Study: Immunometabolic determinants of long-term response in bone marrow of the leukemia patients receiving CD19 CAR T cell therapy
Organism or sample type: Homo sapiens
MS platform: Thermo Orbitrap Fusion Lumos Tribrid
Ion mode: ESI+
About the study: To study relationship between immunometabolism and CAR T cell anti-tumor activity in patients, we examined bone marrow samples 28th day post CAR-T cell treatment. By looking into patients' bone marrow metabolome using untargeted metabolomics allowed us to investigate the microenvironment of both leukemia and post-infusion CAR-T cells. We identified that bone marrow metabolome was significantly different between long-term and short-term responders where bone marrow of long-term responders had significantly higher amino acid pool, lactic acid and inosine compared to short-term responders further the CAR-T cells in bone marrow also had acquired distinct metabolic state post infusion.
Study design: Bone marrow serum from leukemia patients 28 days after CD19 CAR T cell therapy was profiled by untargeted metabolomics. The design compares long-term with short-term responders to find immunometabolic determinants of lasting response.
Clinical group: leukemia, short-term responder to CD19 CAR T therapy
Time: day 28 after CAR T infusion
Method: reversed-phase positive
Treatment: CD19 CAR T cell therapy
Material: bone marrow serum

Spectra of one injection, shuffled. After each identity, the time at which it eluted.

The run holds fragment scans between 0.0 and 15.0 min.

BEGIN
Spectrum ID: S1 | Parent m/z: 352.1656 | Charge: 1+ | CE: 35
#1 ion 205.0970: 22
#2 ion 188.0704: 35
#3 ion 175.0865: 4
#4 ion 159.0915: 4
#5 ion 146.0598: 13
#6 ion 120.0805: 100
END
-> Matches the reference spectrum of H-phe-trp-oh. Formula C20H21N3O3, ion [M+H]+, structure NC(Cc1ccccc1)C(=O)NC(Cc1c[nH]c2ccccc12)C(=O)O. (Organic acids and derivatives > Carboxylic acids and derivatives). Elutes at 6.75 min.
Peak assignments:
  m/z 120.0805 C8H10N+ phenylalanine immonium
  m/z 146.0598 C9H8NO+
  m/z 159.0915 C10H11N2+ tryptophan immonium
  m/z 175.0865 C10H11N2O+
  m/z 188.0704 C11H10NO2+ (piece *C(Cc1c[nH]c2ccccc12)C(=O)O)
  m/z 205.0970 C11H13N2O2+ (piece *NC(Cc1c[nH]c2ccccc12)C(=O)O)

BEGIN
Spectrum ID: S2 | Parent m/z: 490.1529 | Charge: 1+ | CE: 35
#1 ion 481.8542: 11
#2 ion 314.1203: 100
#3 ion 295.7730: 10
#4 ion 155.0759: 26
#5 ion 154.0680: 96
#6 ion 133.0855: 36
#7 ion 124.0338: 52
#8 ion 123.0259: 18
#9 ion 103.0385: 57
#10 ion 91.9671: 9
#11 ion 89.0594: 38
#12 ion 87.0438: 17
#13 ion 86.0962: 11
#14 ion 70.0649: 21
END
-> Ion formula probably C24H28NO8S+. Confidence 0.55. Elutes at 6.64 min.
Structure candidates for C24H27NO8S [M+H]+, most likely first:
  4-Hydroxy duloxetine glucuronide, CNCCC(Oc1ccc(OC2OC(C(=O)O)C(O)C(O)C2O)c2ccccc12)c1cccs1, p=30%
  CNCCC(Oc1cccc2c(OC3OC(C(=O)O)C(O)C(O)C3O)cccc12)c1cccs1, p=4%
  something else, p=66%
Peak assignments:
  m/z 70.0649 C4H8N+
  m/z 86.0962 C5H12N+
  m/z 87.0438 C4H7O2+
  m/z 89.0594 C4H9O2+
  m/z 103.0385 C4H7O3+
  m/z 123.0259 C7H7S+
  m/z 124.0338 C7H8S+•
  m/z 133.0855 C6H13O3+
  m/z 154.0680 C8H12NS+
  m/z 314.1203 C18H20NO2S+

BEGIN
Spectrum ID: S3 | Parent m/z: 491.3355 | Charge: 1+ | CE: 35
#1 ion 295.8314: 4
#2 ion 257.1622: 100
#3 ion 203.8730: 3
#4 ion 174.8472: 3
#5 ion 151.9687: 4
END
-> Likely formula C14H22N2O ([2M+Na]+, ion C28H44N4NaO2+). This ion alone may not settle the call. Confidence 0.90. Elutes at 6.43 min.
Peak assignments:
  m/z 257.1622 C14H22N2NaO+

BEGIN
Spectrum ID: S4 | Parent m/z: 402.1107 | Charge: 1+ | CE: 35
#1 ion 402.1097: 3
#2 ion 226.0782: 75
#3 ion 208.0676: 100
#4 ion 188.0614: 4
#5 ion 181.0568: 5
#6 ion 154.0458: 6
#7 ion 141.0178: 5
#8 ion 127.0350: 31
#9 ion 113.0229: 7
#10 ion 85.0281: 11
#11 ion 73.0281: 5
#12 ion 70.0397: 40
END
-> Likely formula C16H17F2N3O7 ([M+H]+, ion C16H18F2N3O7+). Class: Organooxygen compounds. Confidence 0.96. Elutes at 6.61 min.
Structure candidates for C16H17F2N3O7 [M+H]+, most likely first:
  O=C(O)C1OC(OC(Cn2cncn2)c2ccc(F)cc2F)C(O)C(O)C1O (in silico), p=22%
  something else, p=78%
Peak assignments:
  m/z 73.0281 C3H5O2+
  m/z 85.0281 C4H5O2+
  m/z 113.0229 C5H5O3+
  m/z 141.0178 C6H5O4+
  m/z 181.0568 C9H7F2N2+
  m/z 188.0614 C10H7FN3+
  m/z 208.0676 C10H8F2N3+
  m/z 226.0782 C10H10F2N3O+
  m/z 402.1097 precursor

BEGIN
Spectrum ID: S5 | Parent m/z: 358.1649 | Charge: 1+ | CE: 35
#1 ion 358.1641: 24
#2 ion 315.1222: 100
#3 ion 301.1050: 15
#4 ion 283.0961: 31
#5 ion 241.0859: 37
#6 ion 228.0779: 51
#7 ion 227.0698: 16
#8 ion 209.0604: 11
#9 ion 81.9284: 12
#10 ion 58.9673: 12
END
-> Ion formula probably C20H24NO5+. Confidence 0.75. Elutes at 6.87 min.
Peak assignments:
  m/z 227.0698 C14H11O3+
  m/z 228.0779 C14H12O3+•
  m/z 241.0859 C15H13O3+
  m/z 283.0961 C17H15O4+ loss of C3H9NO
  m/z 315.1222 C18H19O5+ loss of C2H5N
  m/z 358.1641 precursor

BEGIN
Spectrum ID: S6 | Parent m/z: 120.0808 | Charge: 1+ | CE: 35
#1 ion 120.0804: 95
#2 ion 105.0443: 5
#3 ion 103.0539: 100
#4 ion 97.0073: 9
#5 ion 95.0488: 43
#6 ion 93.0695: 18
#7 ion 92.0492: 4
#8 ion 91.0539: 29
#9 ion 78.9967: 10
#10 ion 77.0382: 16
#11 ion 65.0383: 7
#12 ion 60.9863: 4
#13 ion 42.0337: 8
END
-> Ion formula C8H10N+; adduct and structure open. Confidence 1.00. Elutes at 6.68 min.
Peak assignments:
  m/z 42.0337 C2H4N+ loss of C6H6
  m/z 65.0383 C5H5+ loss of C3H5N
  m/z 77.0382 C6H5+ loss of C2H5N
  m/z 91.0539 C7H7+ loss of CH3N
  m/z 93.0695 C7H9+ loss of HCN
  m/z 103.0539 C8H7+ loss of NH3
  m/z 120.0804 precursor

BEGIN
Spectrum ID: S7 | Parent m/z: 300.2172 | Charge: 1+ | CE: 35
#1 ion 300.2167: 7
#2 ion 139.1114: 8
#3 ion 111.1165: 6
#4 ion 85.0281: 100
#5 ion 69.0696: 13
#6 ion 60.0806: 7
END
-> acylcarnitine; CAR 9:1; C16H29NO4; [M+H]+. Double-bond position and branching are not determined. Elutes at 7.40 min.
Peak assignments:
  m/z 60.0806 C3H10N+
  m/z 69.0696 C5H9+
  m/z 85.0281 C4H5O2+
  m/z 111.1165 C8H15+
  m/z 139.1114 C9H15O+
  m/z 300.2167 precursor

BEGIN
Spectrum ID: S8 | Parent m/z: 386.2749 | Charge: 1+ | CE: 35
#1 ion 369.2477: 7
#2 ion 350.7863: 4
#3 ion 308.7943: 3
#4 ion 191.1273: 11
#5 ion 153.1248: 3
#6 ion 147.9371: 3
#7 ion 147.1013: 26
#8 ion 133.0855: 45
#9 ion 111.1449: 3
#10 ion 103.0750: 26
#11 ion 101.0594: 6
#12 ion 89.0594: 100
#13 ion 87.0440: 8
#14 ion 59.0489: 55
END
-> Likely formula C17H36O8 ([M+NH4]+, ion C17H40NO8+). Class: Organooxygen compounds. Confidence 0.99. Elutes at 7.07 min.
Peak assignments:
  m/z 59.0489 C3H7O+
  m/z 87.0440 C4H7O2+
  m/z 89.0594 C4H9O2+
  m/z 101.0594 C5H9O2+
  m/z 103.0750 C5H11O2+
  m/z 133.0855 C6H13O3+
  m/z 147.1013 C7H15O3+
  m/z 191.1273 C9H19O4+
  m/z 369.2477 C17H37O8+ loss of NH3

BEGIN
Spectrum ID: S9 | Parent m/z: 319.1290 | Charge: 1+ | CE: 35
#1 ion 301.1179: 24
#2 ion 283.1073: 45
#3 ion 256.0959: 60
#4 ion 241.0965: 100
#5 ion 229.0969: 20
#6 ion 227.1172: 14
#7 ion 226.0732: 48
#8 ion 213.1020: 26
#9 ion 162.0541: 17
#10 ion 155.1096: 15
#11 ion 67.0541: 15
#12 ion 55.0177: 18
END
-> Likely formula C16H18N2O5 ([M+H]+, ion C16H19N2O5+). Confidence 0.94. Elutes at 7.03 min.
Structure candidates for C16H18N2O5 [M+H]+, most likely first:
  C=CC1=C(C)C(=O)NC1(O)C=C1NC(=O)C(CCC(=O)O)=C1C, p=19%
  C=CC1=C(C)C(=O)NC1=CC1(O)NC(=O)C(CCC(=O)O)=C1C, p=8%
  C=CC1=C(C)C(O)(C=C2NC(=O)C(CCC(=O)O)=C2C)NC1=O, p=6%
  something else, p=67%
Peak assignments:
  m/z 55.0177 C3H3O+
  m/z 67.0541 C5H7+
  m/z 162.0541 C9H8NO2+
  m/z 213.1020 C13H13N2O+
  m/z 226.0732 C13H10N2O2+•
  m/z 227.1172 C14H15N2O+ loss of C2H4O4
  m/z 229.0969 C13H13N2O2+ loss of C3H6O3
  m/z 241.0965 C14H13N2O2+ loss of C2H6O3
  m/z 256.0959 C15H14NO3+ loss of CH5NO2
  m/z 283.1073 C16H15N2O3+ loss of 2 H2O
  m/z 301.1179 C16H17N2O4+ loss of H2O

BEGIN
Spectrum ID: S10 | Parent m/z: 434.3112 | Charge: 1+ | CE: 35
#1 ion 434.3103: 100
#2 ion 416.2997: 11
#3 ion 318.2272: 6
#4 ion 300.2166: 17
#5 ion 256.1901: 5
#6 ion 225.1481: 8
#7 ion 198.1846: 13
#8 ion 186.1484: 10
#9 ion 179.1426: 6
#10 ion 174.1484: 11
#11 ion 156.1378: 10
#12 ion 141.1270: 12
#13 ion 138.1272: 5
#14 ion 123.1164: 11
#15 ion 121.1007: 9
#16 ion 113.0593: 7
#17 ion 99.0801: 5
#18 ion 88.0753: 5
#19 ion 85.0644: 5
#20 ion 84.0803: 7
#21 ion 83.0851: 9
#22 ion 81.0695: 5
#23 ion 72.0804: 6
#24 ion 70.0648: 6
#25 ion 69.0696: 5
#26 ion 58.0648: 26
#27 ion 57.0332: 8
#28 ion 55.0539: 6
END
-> Likely formula C22H43NO7 ([M+H]+, ion C22H44NO7+). Confidence 0.97. Elutes at 6.59 min.
Structure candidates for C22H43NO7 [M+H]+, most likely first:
  CCC1OC(=O)C(C)C(O)C(C)C(O)C(C)(O)CC(C)CN(C)C(C)C(O)C1(C)O, p=14%
  CCC1OC(=O)C(C)C(O)C(C)C(O)C(C)(O)CC(C)CNC(C)C(OC)C1(C)O, p=7%
  something else, p=79%
Peak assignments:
  m/z 55.0539 C4H7+
  m/z 57.0332 C3H5O+
  m/z 58.0648 C3H8N+
  m/z 69.0696 C5H9+
  m/z 70.0648 C4H8N+
  m/z 72.0804 C4H10N+
  m/z 81.0695 C6H9+
  m/z 83.0851 C6H11+
  m/z 84.0803 C5H10N+
  m/z 85.0644 C5H9O+
  m/z 88.0753 C4H10NO+
  m/z 99.0801 C6H11O+
  m/z 113.0593 C6H9O2+
  m/z 121.1007 C9H13+
  m/z 123.1164 C9H15+
  m/z 138.1272 C9H16N+
  m/z 141.1270 C9H17O+
  m/z 156.1378 C9H18NO+
  m/z 174.1484 C9H20NO2+
  m/z 179.1426 C12H19O+
  m/z 186.1484 C10H20NO2+
  m/z 198.1846 C12H24NO+
  m/z 225.1481 C13H21O3+
  m/z 256.1901 C14H26NO3+
  m/z 300.2166 C16H30NO4+
  m/z 318.2272 C16H32NO5+
  m/z 416.2997 C22H42NO6+ loss of H2O
  m/z 434.3103 precursor

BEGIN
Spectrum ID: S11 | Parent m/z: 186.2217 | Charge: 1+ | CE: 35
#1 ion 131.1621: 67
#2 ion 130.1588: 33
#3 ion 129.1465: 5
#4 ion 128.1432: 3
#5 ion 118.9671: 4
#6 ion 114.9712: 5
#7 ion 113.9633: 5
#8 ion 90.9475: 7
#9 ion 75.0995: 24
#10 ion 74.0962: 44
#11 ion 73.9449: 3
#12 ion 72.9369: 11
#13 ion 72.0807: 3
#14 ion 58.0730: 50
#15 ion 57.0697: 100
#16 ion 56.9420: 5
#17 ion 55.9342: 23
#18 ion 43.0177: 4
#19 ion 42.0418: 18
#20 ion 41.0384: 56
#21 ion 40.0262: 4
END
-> Ion formula C12H28N+; adduct and structure open. Class: Organonitrogen compounds. Confidence 1.00. Elutes at 7.24 min.
Peak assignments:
  m/z 41.0384 C3H5+
  m/z 57.0697 C4H9+
  m/z 74.0962 C4H12N+
  m/z 130.1588 C8H20N+ loss of C4H8

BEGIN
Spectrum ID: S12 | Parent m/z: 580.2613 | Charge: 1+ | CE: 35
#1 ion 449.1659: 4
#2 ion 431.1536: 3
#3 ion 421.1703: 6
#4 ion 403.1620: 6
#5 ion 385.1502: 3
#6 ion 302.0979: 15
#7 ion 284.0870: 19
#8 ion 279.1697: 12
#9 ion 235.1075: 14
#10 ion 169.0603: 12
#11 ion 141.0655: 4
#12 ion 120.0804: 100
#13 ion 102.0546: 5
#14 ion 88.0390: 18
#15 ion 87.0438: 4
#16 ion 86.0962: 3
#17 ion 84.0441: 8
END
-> Likely formula C26H37N5O10 ([M+H]+, ion C26H38N5O10+). Class: Polypeptides. Confidence 0.97. Elutes at 6.73 min.
Structure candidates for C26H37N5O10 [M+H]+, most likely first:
  CC(C)CC(NC(=O)C(Cc1ccccc1)NC(=O)C(CC(=O)O)NC(=O)CNC(=O)C(N)CCC(=O)O)C(=O)O (in silico), p=6%
  CCC(C)C(NC(=O)C(Cc1ccccc1)NC(=O)C(CC(=O)O)NC(=O)CNC(=O)C(N)CCC(=O)O)C(=O)O (in silico), p=4%
  something else, p=90%
Peak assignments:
  m/z 84.0441 C4H6NO+
  m/z 88.0390 C3H6NO2+
  m/z 102.0546 C4H8NO2+
  m/z 120.0804 C8H10N+
  m/z 141.0655 C6H9N2O2+
  m/z 169.0603 C7H9N2O3+
  m/z 235.1075 C12H15N2O3+
  m/z 279.1697 C15H23N2O3+
  m/z 284.0870 C11H14N3O6+
  m/z 302.0979 C11H16N3O7+
  m/z 421.1703 C19H25N4O7+
  m/z 449.1659 C20H25N4O8+

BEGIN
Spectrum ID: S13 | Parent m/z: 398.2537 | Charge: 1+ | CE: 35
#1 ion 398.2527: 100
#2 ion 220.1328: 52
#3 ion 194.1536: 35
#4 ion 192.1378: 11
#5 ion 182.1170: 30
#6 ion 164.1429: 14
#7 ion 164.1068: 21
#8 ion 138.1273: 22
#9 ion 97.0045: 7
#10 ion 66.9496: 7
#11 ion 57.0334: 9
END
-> Level 4: C21H36NO6+. Elutes at 6.55 min.
Peak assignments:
  m/z 57.0334 C3H5O+
  m/z 138.1273 C9H16N+
  m/z 164.1068 C10H14NO+
  m/z 164.1429 C11H18N+
  m/z 182.1170 C10H16NO2+
  m/z 192.1378 C12H18NO+
  m/z 194.1536 C12H20NO+
  m/z 220.1328 C13H18NO2+
  m/z 398.2527 precursor

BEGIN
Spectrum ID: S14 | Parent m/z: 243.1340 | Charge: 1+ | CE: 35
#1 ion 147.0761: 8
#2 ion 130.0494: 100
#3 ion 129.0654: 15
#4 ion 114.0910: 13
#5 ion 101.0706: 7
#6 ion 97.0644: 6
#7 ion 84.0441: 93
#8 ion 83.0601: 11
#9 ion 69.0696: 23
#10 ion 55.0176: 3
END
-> Likely formula C11H18N2O4 ([M+H]+, ion C11H19N2O4+). Class: Carboxylic acids and derivatives. Confidence 0.73. Elutes at 6.55 min.
Peak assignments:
  m/z 69.0696 C5H9+
  m/z 83.0601 C4H7N2+
  m/z 84.0441 C4H6NO+
  m/z 97.0644 C6H9O+
  m/z 101.0706 C4H9N2O+
  m/z 114.0910 C6H12NO+
  m/z 129.0654 C5H9N2O2+
  m/z 130.0494 C5H8NO3+
  m/z 147.0761 C5H11N2O3+ loss of C6H8O

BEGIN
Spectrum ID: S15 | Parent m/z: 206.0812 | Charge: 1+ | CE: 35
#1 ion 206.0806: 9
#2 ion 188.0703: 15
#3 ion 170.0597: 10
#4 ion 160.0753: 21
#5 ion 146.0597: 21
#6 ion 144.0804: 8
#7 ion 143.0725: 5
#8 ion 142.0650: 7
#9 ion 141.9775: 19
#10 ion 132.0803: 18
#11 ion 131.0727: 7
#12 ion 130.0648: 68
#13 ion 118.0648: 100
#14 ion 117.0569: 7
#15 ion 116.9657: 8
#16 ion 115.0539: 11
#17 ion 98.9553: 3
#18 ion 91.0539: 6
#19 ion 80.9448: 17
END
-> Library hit: Indolelactic acid; C11H11NO3; [M+H]+; O=C(O)C(O)Cc1c[nH]c2ccccc12. Class: Organoheterocyclic compounds > Indoles and derivatives. Elutes at 7.09 min.
Peak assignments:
  m/z 91.0539 C7H7+
  m/z 115.0539 C9H7+ loss of C2H5NO3
  m/z 118.0648 C8H8N+ (piece *c1c[nH]c2ccccc12)
  m/z 130.0648 C9H8N+ indolylmethyl (quinolinium)
  m/z 132.0803 C9H10N+ (piece *Cc1c[nH]c2ccccc12)
  m/z 142.0650 C10H8N+ loss of CH2O2 + H2O
  m/z 144.0804 C10H10N+ loss of CH2O3
  m/z 146.0597 C9H8NO+ loss of C2H4O2
  m/z 160.0753 C10H10NO+ loss of CH2O2
  m/z 170.0597 C11H8NO+ loss of 2 H2O
  m/z 188.0703 C11H10NO2+ loss of H2O
  m/z 206.0806 precursor

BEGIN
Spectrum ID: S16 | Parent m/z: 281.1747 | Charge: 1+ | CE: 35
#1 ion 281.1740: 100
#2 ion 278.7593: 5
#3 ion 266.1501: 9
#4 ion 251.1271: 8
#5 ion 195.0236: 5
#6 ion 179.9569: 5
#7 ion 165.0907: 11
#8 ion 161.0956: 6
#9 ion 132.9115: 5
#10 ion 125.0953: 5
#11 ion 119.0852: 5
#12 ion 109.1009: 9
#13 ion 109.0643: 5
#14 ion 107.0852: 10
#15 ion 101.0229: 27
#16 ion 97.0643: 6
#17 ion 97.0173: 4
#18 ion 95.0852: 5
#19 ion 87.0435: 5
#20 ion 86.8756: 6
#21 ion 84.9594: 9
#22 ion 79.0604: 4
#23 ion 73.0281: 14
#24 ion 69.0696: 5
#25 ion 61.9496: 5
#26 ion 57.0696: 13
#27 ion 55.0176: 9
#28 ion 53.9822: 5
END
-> Likely formula C16H24O4 ([M+H]+, ion C16H25O4+). Confidence 0.92. Elutes at 6.95 min.
Peak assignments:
  m/z 55.0176 C3H3O+
  m/z 57.0696 C4H9+
  m/z 69.0696 C5H9+
  m/z 73.0281 C3H5O2+
  m/z 87.0435 C4H7O2+
  m/z 95.0852 C7H11+
  m/z 97.0643 C6H9O+
  m/z 101.0229 C4H5O3+
  m/z 107.0852 C8H11+
  m/z 109.0643 C7H9O+
  m/z 109.1009 C8H13+
  m/z 119.0852 C9H11+
  m/z 125.0953 C8H13O+
  m/z 161.0956 C11H13O+
  m/z 165.0907 C10H13O2+
  m/z 251.1271 C14H19O4+ loss of C2H6
  m/z 266.1501 C15H22O4+•
  m/z 281.1740 precursor

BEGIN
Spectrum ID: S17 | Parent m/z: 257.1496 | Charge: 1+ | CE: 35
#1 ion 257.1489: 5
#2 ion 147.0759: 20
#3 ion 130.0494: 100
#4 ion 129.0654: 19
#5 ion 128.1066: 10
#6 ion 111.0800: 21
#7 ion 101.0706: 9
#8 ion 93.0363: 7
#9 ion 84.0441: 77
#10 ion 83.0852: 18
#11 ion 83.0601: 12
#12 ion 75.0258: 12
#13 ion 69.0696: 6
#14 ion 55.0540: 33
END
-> Likely formula C12H20N2O4 ([M+H]+, ion C12H21N2O4+). Class: Carboxylic acids and derivatives. Confidence 0.73. Elutes at 6.95 min.
Structure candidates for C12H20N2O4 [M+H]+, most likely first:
  N(2)-[(2E)-3-methylhex-2-enoyl]-glutamine, CCCC(C)=CC(=O)NC(CCC(N)=O)C(=O)O, p=17%
  5-amino-2-(hept-2-enoylamino)-5-oxopentanoic acid, CCCCC=CC(=O)NC(CCC(N)=O)C(=O)O (in silico), p=6%
  something else, p=77%
Peak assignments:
  m/z 55.0540 C4H7+
  m/z 69.0696 C5H9+
  m/z 83.0601 C4H7N2+
  m/z 83.0852 C6H11+
  m/z 84.0441 C4H6NO+
  m/z 101.0706 C4H9N2O+
  m/z 111.0800 C7H11O+
  m/z 128.1066 C7H14NO+
  m/z 129.0654 C5H9N2O2+
  m/z 130.0494 C5H8NO3+
  m/z 147.0759 C5H11N2O3+
  m/z 257.1489 precursor

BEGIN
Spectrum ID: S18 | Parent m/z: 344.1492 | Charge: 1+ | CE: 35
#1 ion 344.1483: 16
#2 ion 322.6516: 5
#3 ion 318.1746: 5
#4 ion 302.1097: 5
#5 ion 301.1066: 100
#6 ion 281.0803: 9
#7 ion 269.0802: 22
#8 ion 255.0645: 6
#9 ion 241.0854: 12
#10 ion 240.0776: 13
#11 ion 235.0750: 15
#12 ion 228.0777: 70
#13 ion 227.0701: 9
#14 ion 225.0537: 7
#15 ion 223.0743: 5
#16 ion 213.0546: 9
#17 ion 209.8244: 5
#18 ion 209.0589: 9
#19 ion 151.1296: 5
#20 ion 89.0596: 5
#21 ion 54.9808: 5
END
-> Ion formula C19H22NO5+; adduct and structure open. Confidence 0.94. Elutes at 6.49 min.
Peak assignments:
  m/z 209.0589 C14H9O2+
  m/z 213.0546 C13H9O3+
  m/z 223.0743 C15H11O2+
  m/z 225.0537 C14H9O3+
  m/z 227.0701 C14H11O3+
  m/z 228.0777 C14H12O3+•
  m/z 235.0750 C16H11O2+
  m/z 240.0776 C15H12O3+•
  m/z 241.0854 C15H13O3+
  m/z 255.0645 C15H11O4+ loss of C4H11NO
  m/z 269.0802 C16H13O4+ loss of C3H9NO
  m/z 281.0803 C17H13O4+ loss of C2H9NO
  m/z 301.1066 C17H17O5+ loss of C2H5N
  m/z 344.1483 precursor

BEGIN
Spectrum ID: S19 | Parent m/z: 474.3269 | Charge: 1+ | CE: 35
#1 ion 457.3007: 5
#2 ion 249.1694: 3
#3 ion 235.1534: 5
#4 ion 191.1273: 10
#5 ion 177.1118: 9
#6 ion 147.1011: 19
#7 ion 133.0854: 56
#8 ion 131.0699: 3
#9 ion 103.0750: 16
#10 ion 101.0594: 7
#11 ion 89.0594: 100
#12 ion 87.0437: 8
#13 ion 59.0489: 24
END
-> Likely formula C21H44O10 ([M+NH4]+, ion C21H48NO10+). Class: Organooxygen compounds. Confidence 0.99. Elutes at 7.21 min.
Structure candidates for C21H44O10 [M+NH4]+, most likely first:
  CCOCCOCCOCCOCCOCCOCCOCCOCCOCCOC, p=12%
  something else, p=88%
Peak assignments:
  m/z 59.0489 C3H7O+
  m/z 87.0437 C4H7O2+
  m/z 89.0594 C4H9O2+
  m/z 101.0594 C5H9O2+
  m/z 103.0750 C5H11O2+
  m/z 133.0854 C6H13O3+
  m/z 147.1011 C7H15O3+
  m/z 177.1118 C8H17O4+
  m/z 191.1273 C9H19O4+
  m/z 235.1534 C11H23O5+
  m/z 457.3007 C21H45O10+ loss of NH3

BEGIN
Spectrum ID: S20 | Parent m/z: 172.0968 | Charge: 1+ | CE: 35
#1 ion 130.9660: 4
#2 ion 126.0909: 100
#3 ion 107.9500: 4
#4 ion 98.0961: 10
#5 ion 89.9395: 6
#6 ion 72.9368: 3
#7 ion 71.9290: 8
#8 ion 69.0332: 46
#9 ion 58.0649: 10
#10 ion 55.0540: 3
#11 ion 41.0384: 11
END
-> C8H13NO3, seen as [M+H]+. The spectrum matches Levetiracetam acid, CCC(C(=O)O)N1CCCC1=O (MSI level 2). A positional isomer or stereoisomer could give the same spectrum. Elutes at 6.45 min.
Peak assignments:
  m/z 41.0384 C3H5+
  m/z 55.0540 C4H7+
  m/z 58.0649 C3H8N+
  m/z 69.0332 C4H5O+
  m/z 98.0961 C6H12N+ loss of C2H2O3
  m/z 126.0909 C7H12NO+ loss of CH2O2
